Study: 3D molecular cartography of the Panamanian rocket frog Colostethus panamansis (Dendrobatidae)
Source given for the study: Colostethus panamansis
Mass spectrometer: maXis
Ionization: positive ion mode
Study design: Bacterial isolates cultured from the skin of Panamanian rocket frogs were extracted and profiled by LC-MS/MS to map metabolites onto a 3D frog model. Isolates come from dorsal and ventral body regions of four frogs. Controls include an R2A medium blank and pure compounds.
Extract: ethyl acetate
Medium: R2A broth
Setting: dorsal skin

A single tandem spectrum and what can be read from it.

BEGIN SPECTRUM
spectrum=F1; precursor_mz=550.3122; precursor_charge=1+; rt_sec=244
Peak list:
mz 110.071 | ab 12
mz 125.077 | ab 12
mz 127.098 | ab 8 | ann C5H11N4+
mz 179.134 | ab 19 | ann C8H17F2N2+
mz 195.171 | ab 12 | ann C6H20FN6+
mz 207.135 | ab 31
mz 209.149 | ab 65 | ann C9H17N6+
mz 225.140 | ab 7
mz 241.103 | ab 8
mz 257.143 | ab 9
mz 259.117 | ab 8
mz 289.161 | ab 8
mz 292.204 | ab 14
mz 304.195 | ab 39
mz 305.198 | ab 10
mz 306.144 | ab 8
mz 334.204 | ab 17
mz 335.215 | ab 8
mz 352.223 | ab 9
mz 353.228 | ab 13
mz 366.238 | ab 10
mz 372.242 | ab 9
mz 382.231 | ab 12
mz 394.242 | ab 11
mz 412.244 | ab 19
mz 436.251 | ab 24
mz 437.244 | ab 9
mz 454.261 | ab 8 | ann C28H32N5O+
mz 466.252 | ab 8 | ann C25H30F2N7+
mz 478.268 | ab 10
mz 496.281 | ab 46
mz 497.279 | ab 10
mz 514.287 | ab 100
mz 515.286 | ab 28
mz 532.300 | ab 29 | ann C30H36F2N7+
mz 550.313 | ab 16 | ann C30H38F2N7O+ precursor
END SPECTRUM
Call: C30H38F2N7O+ fits the precursor and fragments; [M+H]+ of C30H37F2N7O. Structure not assigned.
